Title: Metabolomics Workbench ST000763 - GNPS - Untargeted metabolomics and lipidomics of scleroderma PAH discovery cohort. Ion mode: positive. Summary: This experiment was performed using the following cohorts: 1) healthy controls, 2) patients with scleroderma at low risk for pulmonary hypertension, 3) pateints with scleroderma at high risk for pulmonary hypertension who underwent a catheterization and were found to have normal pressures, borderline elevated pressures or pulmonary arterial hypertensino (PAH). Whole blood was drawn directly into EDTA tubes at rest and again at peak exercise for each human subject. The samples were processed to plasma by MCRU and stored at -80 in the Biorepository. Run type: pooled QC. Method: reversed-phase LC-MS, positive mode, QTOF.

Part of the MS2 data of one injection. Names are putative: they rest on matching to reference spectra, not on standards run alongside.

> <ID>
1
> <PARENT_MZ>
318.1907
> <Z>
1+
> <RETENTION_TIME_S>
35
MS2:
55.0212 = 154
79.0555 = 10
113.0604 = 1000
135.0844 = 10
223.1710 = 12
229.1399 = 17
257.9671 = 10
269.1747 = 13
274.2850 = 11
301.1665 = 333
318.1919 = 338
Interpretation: Precursor ion composition C15H28NO6+; no structure assigned.
Fragment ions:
113.0604 C6H9O2+
301.1665 C15H25O6+ (loss of NH3)
318.1919 C15H28NO6+ precursor

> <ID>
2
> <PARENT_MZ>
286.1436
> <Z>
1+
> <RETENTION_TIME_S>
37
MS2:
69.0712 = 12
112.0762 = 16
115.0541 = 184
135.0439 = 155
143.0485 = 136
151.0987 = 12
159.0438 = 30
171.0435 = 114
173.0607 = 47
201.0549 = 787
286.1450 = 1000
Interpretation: Level 2: Piperine | C17H19NO3 | [M+H]+ | O=C(C=CC=Cc1ccc2c(c1)OCO2)N1CCCCC1. (Alkaloids and derivatives).
Fragment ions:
112.0762 C6H10NO+ from *C(=O)N1CCCCC1
115.0541 C9H7+
135.0439 C8H7O2+
143.0485 C10H7O+
159.0438 C10H7O2+
171.0435 C11H7O2+
173.0607 C11H9O2+ from *C=CC=Cc1ccc2c(c1)OCO2
201.0549 C12H9O3+ from *C(=O)C=CC=Cc1ccc2c(c1)OCO2
286.1450 C17H20NO3+ precursor

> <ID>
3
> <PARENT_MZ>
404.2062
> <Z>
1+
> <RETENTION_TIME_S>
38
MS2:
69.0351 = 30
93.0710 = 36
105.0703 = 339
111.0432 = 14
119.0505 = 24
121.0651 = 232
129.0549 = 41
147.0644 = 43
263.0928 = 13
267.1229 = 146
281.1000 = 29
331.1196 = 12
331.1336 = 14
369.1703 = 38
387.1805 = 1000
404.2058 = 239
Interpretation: Likely formula C22H26O6 ([M+NH4]+, ion C22H30NO6+). Estimated probability 0.99.
Ranked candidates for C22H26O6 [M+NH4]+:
Cc1ccc(C2OC3COC(c4ccc(C)cc4)OC3C(C(O)CO)O2)cc1: 47%
Cc1cccc(C2OC3COC(c4cccc(C)c4)OC3C(C(O)CO)O2)c1: 6%
Cc1ccccc1C1OC2COC(c3ccccc3C)OC2C(C(O)CO)O1: 5%
Cc1ccc(C2OCC(C3OC(c4ccc(C)cc4)OC3C(O)CO)O2)cc1: 4%
not listed: 38%
Fragment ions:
105.0703 C8H9+
121.0651 C8H9O+
129.0549 C6H9O3+
147.0644 C6H11O4+
267.1229 C14H19O5+
387.1805 C22H27O6+ (loss of NH3)
404.2058 C22H30NO6+ precursor

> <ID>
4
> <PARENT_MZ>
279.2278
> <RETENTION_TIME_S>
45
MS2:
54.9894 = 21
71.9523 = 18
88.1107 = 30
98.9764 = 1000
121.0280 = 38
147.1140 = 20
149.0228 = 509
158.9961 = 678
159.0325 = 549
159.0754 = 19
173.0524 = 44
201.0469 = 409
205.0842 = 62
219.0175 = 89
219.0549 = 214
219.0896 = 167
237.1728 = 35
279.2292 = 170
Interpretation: Unassigned.

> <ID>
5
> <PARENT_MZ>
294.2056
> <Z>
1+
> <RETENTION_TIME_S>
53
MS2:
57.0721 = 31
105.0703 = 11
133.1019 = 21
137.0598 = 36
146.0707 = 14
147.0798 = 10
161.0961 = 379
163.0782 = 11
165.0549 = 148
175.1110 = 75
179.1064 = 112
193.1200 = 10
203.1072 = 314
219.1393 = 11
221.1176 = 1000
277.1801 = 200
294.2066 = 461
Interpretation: Composition C17H28NO3+; not identified further. Likely class: Benzene and substituted derivatives. Estimated probability 1.00.
Fragment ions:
161.0961 C11H13O+
165.0549 C9H9O3+
175.1110 C12H15O+
179.1064 C11H15O2+
221.1176 C13H17O3+ (loss of C4H11N)
277.1801 C17H25O3+ (loss of NH3)
294.2066 C17H28NO3+ precursor

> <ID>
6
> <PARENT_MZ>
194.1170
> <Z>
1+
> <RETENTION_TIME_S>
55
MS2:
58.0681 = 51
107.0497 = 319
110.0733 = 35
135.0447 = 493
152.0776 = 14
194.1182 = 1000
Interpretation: Composition C11H16NO2+; not identified further. Estimated probability 1.00.
Fragment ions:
107.0497 C7H7O+ (loss of C4H9NO)
135.0447 C8H7O2+ (loss of C3H9N)
194.1182 C11H16NO2+ precursor

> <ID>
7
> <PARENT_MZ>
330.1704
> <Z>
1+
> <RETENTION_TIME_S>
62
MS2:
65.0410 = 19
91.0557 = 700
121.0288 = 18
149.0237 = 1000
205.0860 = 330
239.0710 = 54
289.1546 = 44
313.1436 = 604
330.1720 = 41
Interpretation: [M+NH4]+ of C19H20O4: Benzyl butyl phthalate, CCCCOC(=O)c1ccccc1C(=O)OCc1ccccc1, or an isomer much like it. Likely class: Benzene and substituted derivatives. Estimated probability 0.99.
Ranked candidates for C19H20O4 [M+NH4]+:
Benzyl butyl phthalate, CCCCOC(=O)c1ccccc1C(=O)OCc1ccccc1: 99%
not listed: 1%
Fragment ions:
149.0237 C8H5O3+
205.0860 C12H13O3+
313.1436 C19H21O4+ (loss of NH3)
330.1720 C19H24NO4+ precursor

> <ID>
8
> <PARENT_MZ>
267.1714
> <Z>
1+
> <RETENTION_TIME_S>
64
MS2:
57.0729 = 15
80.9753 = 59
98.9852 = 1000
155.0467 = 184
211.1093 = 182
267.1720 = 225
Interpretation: [M+H]+ of C12H27O4P: Tributyl phosphate, CCCCOP(=O)(OCCCC)OCCCC. Likely class: Organic phosphoric acids and derivatives. Estimated probability 0.92.
Ranked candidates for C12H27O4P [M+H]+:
Tributyl phosphate, CCCCOP(=O)(OCCCC)OCCCC: 92%
not listed: 8%
Fragment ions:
98.9852 H4O4P+
155.0467 C4H12O4P+
211.1093 C8H20O4P+ from *OP(=O)(OCCCC)OCCCC
267.1720 C12H28O4P+ precursor

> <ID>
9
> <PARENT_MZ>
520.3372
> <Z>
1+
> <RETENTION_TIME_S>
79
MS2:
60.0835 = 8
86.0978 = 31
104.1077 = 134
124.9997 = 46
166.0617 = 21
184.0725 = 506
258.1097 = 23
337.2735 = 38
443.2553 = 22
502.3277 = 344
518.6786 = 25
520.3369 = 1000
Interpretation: [M+H]+ of LPC 18:2, C26H50NO7P (rule-based lipid annotation). The chain is known only by its carbons and double bonds.
Fragment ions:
104.1077 C5H14NO+
124.9997 C2H6O4P+
184.0725 C5H15NO4P+
258.1097 C8H21NO6P+
337.2735 C21H37O3+
443.2553 C23H40O6P+ (loss of C3H11NO)
502.3277 C26H49NO6P+ (loss of H2O)
520.3369 C26H51NO7P+ precursor

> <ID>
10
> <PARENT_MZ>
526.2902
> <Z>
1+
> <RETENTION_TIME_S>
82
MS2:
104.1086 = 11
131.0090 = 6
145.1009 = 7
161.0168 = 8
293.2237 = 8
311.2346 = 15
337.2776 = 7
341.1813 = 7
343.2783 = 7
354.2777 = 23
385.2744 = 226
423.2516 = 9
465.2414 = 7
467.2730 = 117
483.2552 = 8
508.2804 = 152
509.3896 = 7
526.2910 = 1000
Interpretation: Lipid: LPE 22:6 (C27H44NO7P, [M+H]+). The chain is known only by its carbons and double bonds.
Fragment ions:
311.2346 C15H36O4P+
385.2744 C25H37O3+
508.2804 C27H43NO6P+ (loss of H2O)
526.2910 C27H45NO7P+ precursor

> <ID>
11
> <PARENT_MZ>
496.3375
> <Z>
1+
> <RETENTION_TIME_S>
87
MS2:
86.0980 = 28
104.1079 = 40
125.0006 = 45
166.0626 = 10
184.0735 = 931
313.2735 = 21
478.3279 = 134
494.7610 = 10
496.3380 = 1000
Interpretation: Level 3: LPC 16:0 | C24H50NO7P | [M+H]+.
Fragment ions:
104.1079 C5H14NO+
125.0006 C2H6O4P+
184.0735 C5H15NO4P+
478.3279 C24H49NO6P+ (loss of H2O)
496.3380 C24H51NO7P+ precursor

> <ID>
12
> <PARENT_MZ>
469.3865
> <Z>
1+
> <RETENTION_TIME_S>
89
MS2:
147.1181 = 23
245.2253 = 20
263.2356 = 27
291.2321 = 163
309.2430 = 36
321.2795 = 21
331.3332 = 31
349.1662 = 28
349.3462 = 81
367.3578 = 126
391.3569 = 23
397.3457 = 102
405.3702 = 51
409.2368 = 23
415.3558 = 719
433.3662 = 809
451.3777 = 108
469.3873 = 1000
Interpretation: Likely formula C28H52O5 ([M+H]+, ion C28H53O5+). Estimated probability 0.87.
Fragment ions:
309.2430 C19H33O3+
349.3462 C24H45O+
367.3578 C24H47O2+
397.3457 C28H45O+ (loss of H8O4)
415.3558 C28H47O2+ (loss of 3 H2O)
433.3662 C28H49O3+ (loss of 2 H2O)
451.3777 C28H51O4+ (loss of H2O)
469.3873 C28H53O5+ precursor

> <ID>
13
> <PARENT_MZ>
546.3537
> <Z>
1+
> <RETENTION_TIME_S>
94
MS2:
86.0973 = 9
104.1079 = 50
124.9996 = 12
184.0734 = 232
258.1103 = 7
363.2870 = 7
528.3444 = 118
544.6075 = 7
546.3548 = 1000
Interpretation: Lipid: LPC 20:3 (C28H52NO7P, [M+H]+). The chain is known only by its carbons and double bonds.
Fragment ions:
104.1079 C5H14NO+
124.9996 C2H6O4P+
184.0734 C5H15NO4P+
528.3444 C28H51NO6P+ (loss of H2O)
546.3548 C28H53NO7P+ precursor

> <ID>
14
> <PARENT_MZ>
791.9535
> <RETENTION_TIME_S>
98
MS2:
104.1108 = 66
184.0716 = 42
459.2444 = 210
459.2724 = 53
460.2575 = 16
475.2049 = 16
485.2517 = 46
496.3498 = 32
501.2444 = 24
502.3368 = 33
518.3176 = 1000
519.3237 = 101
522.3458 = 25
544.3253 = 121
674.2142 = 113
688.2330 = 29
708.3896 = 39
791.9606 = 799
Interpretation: No annotation.

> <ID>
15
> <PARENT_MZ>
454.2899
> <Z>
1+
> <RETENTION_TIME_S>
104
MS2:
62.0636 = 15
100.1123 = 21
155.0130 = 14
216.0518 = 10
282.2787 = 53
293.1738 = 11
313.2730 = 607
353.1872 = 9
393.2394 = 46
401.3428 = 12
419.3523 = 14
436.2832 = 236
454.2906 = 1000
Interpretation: lysophosphatidylethanolamine; LPE 16:0; C21H44NO7P; [M+H]+.
Fragment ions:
282.2787 C18H36NO+
313.2730 C19H37O3+
393.2394 C19H38O6P+ (loss of C2H7NO)
436.2832 C21H43NO6P+ (loss of H2O)
454.2906 C21H45NO7P+ precursor

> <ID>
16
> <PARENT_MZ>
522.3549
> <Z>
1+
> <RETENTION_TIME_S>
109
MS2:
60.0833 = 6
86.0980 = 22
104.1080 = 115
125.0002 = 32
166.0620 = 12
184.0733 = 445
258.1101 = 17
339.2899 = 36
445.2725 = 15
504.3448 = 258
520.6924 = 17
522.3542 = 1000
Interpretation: Lipid: LPC 18:1 (C26H52NO7P, [M+H]+).
Fragment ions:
104.1080 C5H14NO+
125.0002 C2H6O4P+
184.0733 C5H15NO4P+
339.2899 C21H39O3+
504.3448 C26H51NO6P+ (loss of H2O)
522.3542 C26H53NO7P+ precursor

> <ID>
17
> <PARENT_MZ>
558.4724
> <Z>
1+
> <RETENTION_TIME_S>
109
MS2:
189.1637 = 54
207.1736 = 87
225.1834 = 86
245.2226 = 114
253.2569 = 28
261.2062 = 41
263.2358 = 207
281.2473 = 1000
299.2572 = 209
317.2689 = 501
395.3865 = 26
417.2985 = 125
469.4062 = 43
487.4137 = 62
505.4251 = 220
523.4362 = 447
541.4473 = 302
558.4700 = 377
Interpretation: Tentative composition C32H64NO6+. Estimated probability 0.89.
Fragment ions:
189.1637 C14H21+
207.1736 C14H23O+
261.2062 C14H29O4+
263.2358 C18H31O+
281.2473 C18H33O2+
299.2572 C18H35O3+
317.2689 C18H37O4+
469.4062 C32H53O2+ (loss of H11NO4)
487.4137 C32H55O3+ (loss of H9NO3)
505.4251 C32H57O4+ (loss of 2 H2O + NH3)
523.4362 C32H59O5+ (loss of H2O + NH3)
541.4473 C32H61O6+ (loss of NH3)
558.4700 C32H64NO6+ precursor

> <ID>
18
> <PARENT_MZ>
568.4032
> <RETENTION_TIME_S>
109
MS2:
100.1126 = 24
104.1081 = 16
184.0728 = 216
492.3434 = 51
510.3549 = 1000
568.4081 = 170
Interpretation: No confident match or formula.

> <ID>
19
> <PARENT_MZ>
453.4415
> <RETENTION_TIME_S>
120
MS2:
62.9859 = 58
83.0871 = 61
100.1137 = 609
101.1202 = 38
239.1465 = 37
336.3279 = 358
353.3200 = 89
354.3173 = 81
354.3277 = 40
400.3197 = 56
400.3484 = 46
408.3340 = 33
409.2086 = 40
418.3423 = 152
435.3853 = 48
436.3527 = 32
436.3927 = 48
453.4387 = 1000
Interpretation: Unassigned.

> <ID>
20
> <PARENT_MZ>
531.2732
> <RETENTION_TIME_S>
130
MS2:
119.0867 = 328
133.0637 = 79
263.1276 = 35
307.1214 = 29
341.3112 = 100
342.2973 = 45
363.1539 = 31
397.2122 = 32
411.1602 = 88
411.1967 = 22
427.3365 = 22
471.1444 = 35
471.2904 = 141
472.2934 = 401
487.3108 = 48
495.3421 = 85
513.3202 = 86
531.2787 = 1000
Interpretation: No confident match or formula.

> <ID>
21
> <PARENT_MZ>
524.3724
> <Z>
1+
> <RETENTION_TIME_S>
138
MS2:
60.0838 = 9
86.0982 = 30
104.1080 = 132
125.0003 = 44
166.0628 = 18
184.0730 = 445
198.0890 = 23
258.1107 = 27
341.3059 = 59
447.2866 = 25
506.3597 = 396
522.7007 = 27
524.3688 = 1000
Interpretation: Fragments are those of a lysophosphatidylcholine. Mass fits LPC 18:0, C26H54NO7P, as [M+H]+. Branching and the place of the chain on the backbone are not determined.
Fragment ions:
104.1080 C5H14NO+
125.0003 C2H6O4P+
166.0628 C5H13NO3P+
184.0730 C5H15NO4P+
198.0890 C6H17NO4P+
258.1107 C8H21NO6P+
341.3059 C21H41O3+
447.2866 C23H44O6P+ (loss of C3H11NO)
506.3597 C26H53NO6P+ (loss of H2O)
524.3688 C26H55NO7P+ precursor

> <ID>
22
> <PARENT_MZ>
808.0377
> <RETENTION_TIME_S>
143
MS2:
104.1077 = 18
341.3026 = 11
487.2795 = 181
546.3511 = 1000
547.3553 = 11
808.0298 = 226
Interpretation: No annotation.

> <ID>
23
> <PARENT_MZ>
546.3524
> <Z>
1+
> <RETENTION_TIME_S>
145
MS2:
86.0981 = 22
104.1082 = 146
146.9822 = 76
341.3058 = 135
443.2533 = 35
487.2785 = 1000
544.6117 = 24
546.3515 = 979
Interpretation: C26H54NO7P, seen as [M+Na]+: LPC 18:0. Compound class: lysophosphatidylcholine. May be an in-source fragment of 22.
Fragment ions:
146.9822 C2H5NaO4P+
341.3058 C21H41O3+
443.2533 C21H41NaO6P+
487.2785 C23H45NaO7P+ (loss of C3H9N)
546.3515 C26H54NNaO7P+ precursor

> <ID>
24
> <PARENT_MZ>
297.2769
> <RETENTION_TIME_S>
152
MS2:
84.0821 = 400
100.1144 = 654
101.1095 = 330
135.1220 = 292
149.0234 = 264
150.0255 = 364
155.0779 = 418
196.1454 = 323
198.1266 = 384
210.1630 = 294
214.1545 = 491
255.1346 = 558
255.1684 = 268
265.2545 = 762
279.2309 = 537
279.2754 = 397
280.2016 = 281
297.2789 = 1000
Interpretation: No annotation.

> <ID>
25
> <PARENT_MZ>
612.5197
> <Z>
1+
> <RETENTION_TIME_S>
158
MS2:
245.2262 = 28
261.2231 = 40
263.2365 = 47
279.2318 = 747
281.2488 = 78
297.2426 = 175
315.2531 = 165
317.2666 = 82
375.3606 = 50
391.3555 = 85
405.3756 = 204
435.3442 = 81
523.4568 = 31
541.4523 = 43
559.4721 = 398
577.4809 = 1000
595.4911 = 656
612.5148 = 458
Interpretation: Likely formula C36H66O6 ([M+NH4]+, ion C36H70NO6+). Estimated probability 0.85.
Fragment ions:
261.2231 C18H29O+
263.2365 C18H31O+
279.2318 C18H31O2+
281.2488 C18H33O2+
297.2426 C18H33O3+
315.2531 C18H35O4+
375.3606 C26H47O+
391.3555 C26H47O2+
559.4721 C36H63O4+ (loss of 2 H2O + NH3)
577.4809 C36H65O5+ (loss of H2O + NH3)
595.4911 C36H67O6+ (loss of NH3)
612.5148 C36H70NO6+ precursor

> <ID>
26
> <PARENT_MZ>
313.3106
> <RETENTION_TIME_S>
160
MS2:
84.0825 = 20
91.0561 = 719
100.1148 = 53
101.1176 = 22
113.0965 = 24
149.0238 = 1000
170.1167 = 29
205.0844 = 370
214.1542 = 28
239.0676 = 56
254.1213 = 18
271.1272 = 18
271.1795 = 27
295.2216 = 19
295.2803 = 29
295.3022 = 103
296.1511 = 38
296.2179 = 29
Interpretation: No annotation.

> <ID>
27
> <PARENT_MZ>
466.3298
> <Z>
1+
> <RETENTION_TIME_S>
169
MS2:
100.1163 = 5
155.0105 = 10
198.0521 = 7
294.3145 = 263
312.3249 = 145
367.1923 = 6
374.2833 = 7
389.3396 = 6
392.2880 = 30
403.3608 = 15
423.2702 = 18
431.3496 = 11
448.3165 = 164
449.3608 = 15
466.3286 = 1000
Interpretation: Likely formula C23H48NO6P ([M+H]+, ion C23H49NO6P+). Likely class: Glycerophospholipids. Estimated probability 0.97.
Fragment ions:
294.3145 C20H40N+
312.3249 C20H42NO+
448.3165 C23H47NO5P+ (loss of H2O)
466.3286 C23H49NO6P+ precursor

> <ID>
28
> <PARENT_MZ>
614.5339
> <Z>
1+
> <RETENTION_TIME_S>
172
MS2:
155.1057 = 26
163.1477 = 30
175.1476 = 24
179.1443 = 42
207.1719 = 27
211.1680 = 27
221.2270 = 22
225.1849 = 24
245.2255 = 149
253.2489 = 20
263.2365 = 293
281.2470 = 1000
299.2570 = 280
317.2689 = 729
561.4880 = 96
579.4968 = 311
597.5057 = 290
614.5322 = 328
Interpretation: Likely formula C36H68O6 ([M+NH4]+, ion C36H72NO6+). Estimated probability 0.91.
Fragment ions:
245.2255 C18H29+
263.2365 C18H31O+
281.2470 C18H33O2+
299.2570 C18H35O3+
317.2689 C18H37O4+
561.4880 C36H65O4+ (loss of 2 H2O + NH3)
579.4968 C36H67O5+ (loss of H2O + NH3)
614.5322 C36H72NO6+ precursor

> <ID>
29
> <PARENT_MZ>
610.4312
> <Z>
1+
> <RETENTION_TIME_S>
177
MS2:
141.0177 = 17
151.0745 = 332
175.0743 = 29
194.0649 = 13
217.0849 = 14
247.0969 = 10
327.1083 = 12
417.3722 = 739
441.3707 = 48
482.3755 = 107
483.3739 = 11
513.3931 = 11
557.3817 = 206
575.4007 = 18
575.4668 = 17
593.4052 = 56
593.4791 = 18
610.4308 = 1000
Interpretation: Likely formula C34H56O8 ([M+NH4]+, ion C34H60NO8+). Likely class: Prenol lipids. Estimated probability 1.00.
Ranked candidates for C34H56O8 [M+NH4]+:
Cc1c(OC2OC(C(=O)O)C(O)C(O)C2O)cc2c(c1C)OC(C)(CCCC(C)CCCC(C)CCCC(C)C)CC2 (in silico): 19%
not listed: 81%
Fragment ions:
417.3722 C28H49O2+
441.3707 C30H49O2+
482.3755 C32H50O3+•
557.3817 C34H53O6+ (loss of 2 H2O + NH3)
593.4052 C34H57O8+ (loss of NH3)
610.4308 C34H60NO8+ precursor
